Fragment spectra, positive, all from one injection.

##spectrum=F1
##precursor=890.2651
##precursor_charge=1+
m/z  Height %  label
113.0233  1
141.0182  17  C6H5O4+
257.0959  1
261.0910  11  C18H13O2+
262.0977  1
263.1066  1
275.1066  5  C19H15O2+
277.0859  17  C18H13O3+
278.0902  2
279.1016  16  C18H15O3+
280.1049  1
285.0910  24  C20H13O2+
286.0944  2
289.0858  100  C19H13O3+
290.0891  9
291.1013  1
303.1015  16  C20H15O3+
304.1048  2
307.0964  7  C19H15O4+
318.0887  1
321.1121  46  C20H17O4+
322.1154  5
355.0966  1
401.1021  2
419.1125  30  C24H19O7+
420.1158  4
-> Ion C48H44NO16+, likely [2M+NH4]+ of C24H20O8; structure open. Another ion of the same compound would help confirm this. tR 4.2 min.

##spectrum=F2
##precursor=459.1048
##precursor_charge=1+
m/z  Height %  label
107.0854  2
111.0805  1
119.0105  6  C5H4NaO2+
119.0854  1
135.0054  3
139.0001  13  C4H4NaO4+
153.0159  22  C5H6NaO4+
159.0915  2
160.0950  1
161.1321  2
163.0002  4  C6H4NaO4+
181.0106  1
189.1272  2
261.0908  1
289.0860  26  C19H13O3+
290.0889  3
299.0679  2
300.0757  53  C18H13NaO3+•
301.0826  17  C18H14NaO3+
302.0871  1
311.0678  59  C19H12NaO3+
312.0707  7
329.0785  5  C19H14NaO4+
335.1386  2
341.1029  2
343.0941  84  C20H16NaO4+
344.0976  12
352.0942  2
384.1220  1
394.1757  3
395.0893  1
397.1046  2
413.0997  2
418.0634  1
441.0950  8  C24H18NaO7+ loss of H2O
459.1050  100  precursor
-> Composition C24H20NaO8+; not identified further. Likely class: Benzene and substituted derivatives. tR 4.2 min.

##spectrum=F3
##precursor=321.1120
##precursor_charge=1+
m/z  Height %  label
111.0809  2
113.0602  2
115.0758  1
145.0289  2
155.0492  10  C11H7O+
183.0441  4  C12H7O2+
199.0393  3
215.0860  2
229.1012  13  C18H13+ loss of C2H4O4
231.0806  4
239.0854  4
241.1012  2
243.0803  2
249.0912  3
257.0961  37  C19H13O+ loss of CH2O2 + H2O
258.0995  3
259.0754  16  C18H11O2+ loss of C2H6O2
260.0807  2
261.0910  18  C18H13O2+ loss of C2H4O2
262.0988  11  C18H14O2+•
263.1068  4  C18H15O2+ loss of C2H2O2
267.0805  10  C20H11O+ loss of 3 H2O
268.0864  2
273.0912  2
275.1067  25  C19H15O2+ loss of CH2O2
276.1103  3
277.0860  100  C18H13O3+ loss of C2H4O
278.0898  12
284.0835  1
285.0910  93  C20H13O2+ loss of 2 H2O
286.0944  12
299.0702  1
303.1015  10  C20H15O3+ loss of H2O
304.0791  3
305.1136  4
321.1120  5  precursor
-> Composition C20H17O4+; not identified further. tR 4.2 min.

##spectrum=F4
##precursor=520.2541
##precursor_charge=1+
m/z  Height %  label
105.0700  7  C8H9+
107.0856  12  C8H11+
109.0649  7  C7H9O+
119.0856  7  C9H11+
121.0648  7  C8H9O+
123.0805  7  C8H11O+
131.0856  13  C10H11+
133.1012  9  C10H13+
145.1011  7  C11H13+
149.0962  12  C10H13O+
151.0755  15  C9H11O2+
157.1012  7  C12H13+
159.0805  14  C11H11O+
159.1169  82  C12H15+
160.1201  6
161.0963  6  C11H13O+
161.1326  7  C12H17+
169.1013  9  C13H13+
171.1169  9  C13H15+
172.0883  16  C12H12O+•
173.0965  7  C12H13O+
175.1118  13  C12H15O+
185.0961  13  C13H13O+
187.1118  100  C13H15O+
188.1147  8
189.1274  14  C13H17O+
190.0863  7  C11H12NO2+
191.1430  14  C13H19O+
195.0651  8  C10H11O4+
199.1118  10  C14H15O+
203.1066  8  C13H15O2+
204.1385  7  C13H18NO+
217.1224  13  C14H17O2+
219.1381  8  C14H19O2+
240.0868  7  C11H14NO5+
410.1969  6  C24H28NO5+
-> Composition C27H38NO9+; not identified further. tR 4.2 min.

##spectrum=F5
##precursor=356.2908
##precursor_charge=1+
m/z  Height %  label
107.0855  1  C8H11+
109.1013  1
111.0805  1
113.0598  1
113.1073  1  C6H13N2+
121.1012  1
123.0807  1
135.1168  1
250.2165  1  C16H28NO+
268.2271  4  C16H30NO2+ loss of C3H8N2O
282.2427  2  C17H32NO2+ loss of C2H6N2O
286.2375  5  C16H32NO3+ loss of C3H6N2
289.2277  1  C18H29N2O+ loss of CH9NO2
307.2378  4  C18H31N2O2+ loss of CH7NO
321.2536  1  C19H33N2O2+ loss of H2O + NH3
325.2487  5  C18H33N2O3+ loss of CH5N
338.2461  1
338.2803  18  C19H36N3O2+ loss of H2O
339.0980  3
339.2837  2
356.2910  100  precursor
-> Tentative composition C19H38N3O3+. tR 4.3 min.

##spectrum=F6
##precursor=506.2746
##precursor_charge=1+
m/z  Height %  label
107.0855  21  C8H11+
111.0805  8  C7H11O+
119.0856  5  C9H11+
121.1011  4  C9H13+
133.1011  7  C10H13+
152.0342  62  C7H6NO3+
154.0499  11  C7H8NO3+
161.0961  4  C11H13O+
161.1325  13  C12H17+
176.0706  5  C10H10NO2+
178.0863  14  C10H12NO2+
180.0656  6  C9H10NO3+
189.1273  13  C13H17O+
190.0861  7  C11H12NO2+
192.0656  5  C10H10NO3+
192.1018  24  C11H14NO2+
194.0811  5  C10H12NO3+
206.0812  13  C11H12NO3+
207.1378  4  C13H19O2+
208.0968  28  C11H14NO3+
218.0812  13  C12H12NO3+
220.0969  15  C12H14NO3+
222.1124  8  C12H16NO3+
224.0915  4  C11H14NO4+
236.0917  100  C12H14NO4+
237.0950  8
238.1073  13  C12H16NO4+
246.1124  17  C14H16NO3+
247.1328  8  C15H19O3+
250.1073  8  C13H16NO4+
268.1180  15  C13H18NO5+
271.1695  5  C18H23O2+
342.1696  3
406.2008  5  C25H28NO4+
424.2118  12  C25H30NO5+ loss of C2H10O3
442.2226  6  C25H32NO6+ loss of C2H8O2
-> Ion C27H40NO8+, likely [M+H]+ of C27H39NO8; structure open. tR 4.3 min.
Candidates for C27H39NO8 [M+H]+, with the chance of each: COC1CCC=C(C)C(=O)NC2=CC(=O)C(O)=C(CC(C)CC(OC)C(O)C(C)C=C(C)C1O)C2=O (in silico), p=12% | something else, p=88%

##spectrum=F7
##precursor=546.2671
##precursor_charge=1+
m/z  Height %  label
159.1168  1  C12H15+
174.0163  7  C7H5NNaO3+
187.1117  1  C13H15O+
258.0735  1  C12H13NNaO4+
260.0893  1  C12H15NNaO4+
290.1000  5  C13H17NNaO5+
308.0984  1  C11H18NO9+
345.2037  3  C19H30NaO4+
359.2199  1
363.2142  4  C19H32NaO5+
452.2394  1  C25H35NNaO5+ loss of C2H6O4
464.2024  1
484.2679  1  C26H39NNaO6+ loss of CH2O3
496.2309  3
514.2412  14  C26H37NNaO8+ loss of CH4O
515.2448  2
518.2715  1  C26H41NNaO8+ loss of CO
528.2570  3  C27H39NNaO8+ loss of H2O
529.2603  1
546.2675  100  precursor
-> Ion C27H41NNaO9+, likely [M+Na]+ of C27H41NO9; structure open. tR 4.3 min.

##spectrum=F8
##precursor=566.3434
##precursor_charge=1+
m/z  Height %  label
105.0699  5  C8H9+
107.0855  55  C8H11+
108.0888  3
119.0855  10  C9H11+
121.1011  2
131.0855  8  C10H11+
133.1011  11  C10H13+
135.1167  5
145.1011  1  C11H13+
147.0804  3
147.1167  4  C11H15+
152.0342  1
159.1169  1  C12H15+
161.0961  10  C11H13O+
161.1324  56  C12H17+
162.1357  4
171.1167  4
186.0912  2  C12H12NO+
189.1273  100  C13H17O+
190.1306  9
218.1175  44  C13H16NO2+
219.1209  4
250.1436  9
272.1280  4
298.1436  4  C18H20NO3+
304.1542  4
330.1698  3
350.0844  6
360.2168  3
406.2375  9  C26H32NO3+
407.2408  2
424.2481  2
438.2637  18  C27H36NO4+
439.2671  4
456.2743  5  C27H38NO5+
457.2775  1
-> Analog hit: a known compound | COC1CCC=C(C)C(=O)Nc2cc(O)cc(c2)CC(C)CC(OC)C(O)C(C)C=C(C)C1OC(N)=O | [M+NH4]+ | delta +30.0106 | +CH2O. So [M+NH4]+ of C29H44N2O8. The link is tentative. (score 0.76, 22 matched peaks). tR 4.3 min.

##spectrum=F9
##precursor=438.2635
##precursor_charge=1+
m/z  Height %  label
105.0699  13  C8H9+
107.0855  100  C8H11+
108.0889  4
109.0648  2
119.0855  20  C9H11+
121.1012  2
131.0855  12  C10H11+
133.1012  14  C10H13+
143.0856  2
145.1013  2
147.0804  4
147.1168  8  C11H15+
161.0961  12  C11H13O+
161.1325  60  C12H17+
162.1358  4
171.1168  5  C13H15+
189.1274  51  C13H17O+
190.1306  4
218.1176  16  C13H16NO2+
232.1339  2
240.1019  2
250.1439  4
262.0941  2
272.1281  8  C16H18NO3+
276.1594  2
278.0894  3
286.0945  3
289.0859  3
290.0893  9
298.1440  5  C18H20NO3+
300.1598  2
304.1541  6  C17H22NO4+
330.1700  3
378.2429  2
406.2377  8  C26H32NO3+ loss of CH4O
438.2639  10  precursor
-> Composition C27H36NO4+; not identified further. tR 4.3 min.

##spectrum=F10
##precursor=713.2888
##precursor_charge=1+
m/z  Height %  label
159.1167  2
187.1118  2
390.1158  3
416.1313  4
432.1266  4  C14H27NO12P+
434.1421  6  C14H29NO12P+
528.1841  2
532.2300  2
572.2107  5  C22H39NO14P+
578.2365  1
606.2305  2
620.2468  29  C27H43NO13P+ loss of C2H7NO3
621.2505  7
622.2632  5  C27H45NO13P+ loss of C2H5NO3
623.2668  1
637.2780  2
638.2557  3
652.2729  100  C28H47NO14P+ loss of CH3NO2
653.2762  22
669.2994  9  C28H50N2O14P+ loss of CO2
670.3029  2
713.2891  32  precursor
-> Precursor ion composition C29H50N2O16P+; no structure assigned. tR 4.3 min.

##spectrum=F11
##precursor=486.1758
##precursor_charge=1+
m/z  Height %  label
141.0181  2
243.0803  1
261.0908  62  C18H13O2+
262.0941  6
278.0935  22  C18H14O3+•
279.0969  2
285.0907  2
293.1169  100  C19H17O3+
294.1201  11
302.0934  1
317.1169  2  C21H17O3+
358.1196  3
-> Putatively Echoside B (C25H24O9, [M+NH4]+): COc1c(-c2ccccc2)cc(OC2OC(C(=O)O)C(O)C(O)C2O)c(-c2ccccc2)c1O A positional isomer or stereoisomer could give the same spectrum. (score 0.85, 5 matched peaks). tR 4.4 min.

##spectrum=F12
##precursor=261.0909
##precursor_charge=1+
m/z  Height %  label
101.0596  1
109.0647  1
109.1012  1
113.0598  1
123.0803  1
127.0751  1
137.0960  1
165.0910  1
169.0860  2
172.0756  2
183.0440  3  C12H7O2+ loss of C6H6
185.0812  1
205.1012  1  C16H13+ loss of C2O2
215.0856  5  C17H11+ loss of CH2O2
216.0886  1
227.1277  1
232.1241  1
233.0961  5  C17H13O+ loss of CO
243.0805  12  C18H11O+ loss of H2O
244.0842  1
261.0910  100  precursor
-> Ion C18H13O2+, likely [M+H]+ of C18H12O2; structure open. tR 4.4 min.

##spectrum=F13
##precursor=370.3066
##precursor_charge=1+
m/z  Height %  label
107.0855  1  C8H11+
119.0857  1  C9H11+
123.1167  1  C9H15+
137.0963  1  C9H13O+
256.1331  1
264.2323  3  C17H30NO+
282.2427  11  C17H32NO2+ loss of C3H8N2O
283.2461  1
290.2119  1
298.2486  1  C16H32N3O2+ loss of C4H8O
300.2530  1  C17H34NO3+ loss of C3H6N2
303.2428  1  C19H31N2O+ loss of CH9NO2
321.2536  12  C19H33N2O2+ loss of CH7NO
322.2574  2
352.2957  9  C20H38N3O2+ loss of H2O
353.2995  2
370.3065  100  precursor
-> Tentative composition C20H40N3O3+. tR 4.4 min.

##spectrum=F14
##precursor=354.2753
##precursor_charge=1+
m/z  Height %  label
107.0856  1
109.0647  1
121.1011  1
123.0803  1
139.1115  1
154.0662  1
197.1171  1
236.2379  1
280.2389  5  C16H30N3O+ loss of C3H6O2
287.2108  1
292.2747  48  C18H34N3+ loss of CH2O3
293.2781  4
298.2375  3  C17H32NO3+ loss of C2H4N2
305.2228  1
308.8989  1
336.2657  3  C19H34N3O2+ loss of H2O
337.2490  1
354.2751  100  precursor
-> Ion C19H36N3O3+, likely [M+H]+ of C19H35N3O3; structure open. tR 4.4 min.

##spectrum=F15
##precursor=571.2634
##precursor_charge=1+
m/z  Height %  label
107.0855  6  C8H11+
110.0600  11
111.0632  1
119.0854  1  C9H11+
131.0855  2  C10H11+
149.0959  1  C10H13O+
159.1168  14  C12H15+
160.1201  2
161.1324  1
169.1011  1  C13H13+
172.0881  3
187.1117  23  C13H15O+
188.1150  5
189.1273  1  C13H17O+
204.1383  7
205.1416  2
217.1223  1
227.0911  1
371.1340  1  C17H23O9+
430.1835  5  C21H29NNaO7+
478.2201  19
479.2240  4
480.2356  15
481.2389  3
495.2477  3
496.2315  1  C26H35NNaO7+ loss of C2H5NO2
510.2461  100  C27H37NNaO7+ loss of CH3NO2
510.2797  5
511.2495  19
527.2725  13  C27H40N2NaO7+ loss of CO2
528.2774  2
571.2627  16  precursor
-> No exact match. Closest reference: Geldanamycin, COc1c(O)cc2c(O)c1C=C(C)CC(OC)C(O)C(C)C=C(C)C(OC(N)=O)C(OC)C=CC=C(C)C(=O)N2 ([M+Na]+ 583.2626), shifted by -12.0000 (-C). Likely C28H40N2O9, observed as [M+Na]+. The scaffold is a hypothesis. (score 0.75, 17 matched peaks). tR 4.5 min.

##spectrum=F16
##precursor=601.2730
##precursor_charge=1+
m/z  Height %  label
107.0854  1
159.1169  2
187.1118  2
201.1234  1
222.1124  1
227.1044  1
259.1303  1
274.1051  1
304.1156  100  C14H19NNaO5+
305.1198  11
372.1779  3
401.2045  5  C20H30N2NaO5+
401.2395  1
402.2120  3
431.1790  2
438.2246  1
464.2406  6
465.2446  1
466.2566  1
481.2694  2
496.2671  32  C27H39NNaO6+
497.2699  7
508.2307  8
509.2332  2
510.2448  2
512.2611  2
525.2589  3
540.2568  61  C28H39NNaO8+ loss of CH3NO2
541.2603  12
601.2733  9  precursor
-> Ion C29H42N2NaO10+, likely [M+Na]+ of C29H42N2O10; structure open. tR 4.6 min.

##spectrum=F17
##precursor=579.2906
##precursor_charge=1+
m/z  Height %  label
107.0856  50  C8H11+
111.0441  33  C6H7O2+
119.0856  25  C9H11+
123.0441  22  C7H7O2+
133.1012  17  C10H13+
138.0551  42  C7H8NO2+
159.0806  17  C11H11O+
159.1169  100  C12H15+
161.0963  16  C11H13O+
162.0549  16  C9H8NO2+
166.0499  17  C8H8NO3+
168.0656  46  C8H10NO3+
172.0883  16  C12H12O+•
173.0962  35  C12H13O+
175.0753  24  C11H11O2+
175.1118  55  C12H15O+
176.0706  49  C10H10NO2+
178.0863  39  C10H12NO2+
187.1117  60  C13H15O+
190.0863  20  C11H12NO2+
192.1019  93  C11H14NO2+
194.0812  23  C10H12NO3+
203.1066  24  C13H15O2+
204.0656  16  C11H10NO3+
205.1224  71  C13H17O2+
206.1176  32  C12H16NO2+
211.1118  19  C15H15O+
218.0813  38  C12H12NO3+
222.1126  84  C12H16NO3+
228.1015  17  C14H14NO2+
234.1125  18  C13H16NO3+
236.0920  18  C12H14NO4+
250.1076  26  C13H16NO4+
282.1334  17  C14H20NO5+
376.1908  24
436.2121  23  C26H30NO5+
-> Composition C29H43N2O10+; not identified further. tR 4.7 min.

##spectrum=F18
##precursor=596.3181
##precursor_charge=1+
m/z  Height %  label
107.0855  50  C8H11+
111.0441  34  C6H7O2+
119.0855  30  C9H11+
123.0440  17  C7H7O2+
131.0855  17  C10H11+
133.1011  20  C10H13+
159.0805  19  C11H11O+
159.1169  100  C12H15+
161.0961  16  C11H13O+
166.0498  22  C8H8NO3+
168.0656  47  C8H10NO3+
173.0962  45  C12H13O+
175.0755  18  C11H11O2+
175.1118  56  C12H15O+
176.0706  41  C10H10NO2+
178.0862  38  C10H12NO2+
187.1118  52  C13H15O+
192.1019  90  C11H14NO2+
194.0813  24  C10H12NO3+
203.1065  30  C13H15O2+
204.1383  17  C13H18NO+
205.1223  100  C13H17O2+
206.1174  35  C12H16NO2+
218.0813  34  C12H12NO3+
222.1124  75  C12H16NO3+
236.0919  19  C12H14NO4+
250.1075  45  C13H16NO4+
269.1536  16  C18H21O2+
282.1339  33  C14H20NO5+
286.1436  24  C17H20NO3+
298.2488  42  C16H32N3O2+
376.1904  31
386.1746  18
404.1857  17
418.2016  17  C26H28NO4+
436.2118  39  C26H30NO5+
-> Composition C29H46N3O10+; not identified further. Another ion of the same compound would help confirm this. tR 4.7 min.

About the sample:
Source: Streptomyces sp.
Mass spectrometer: Q Exactive
Study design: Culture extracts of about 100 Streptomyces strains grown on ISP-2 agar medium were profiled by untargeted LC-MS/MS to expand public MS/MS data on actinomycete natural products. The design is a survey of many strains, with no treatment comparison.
Time: 14 days
Extract: methanol
Material: culture extract
Method: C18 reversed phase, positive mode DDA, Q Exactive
Medium: ISP-2 agar
Project: 100 actinobacteria strains in ISP-2 media
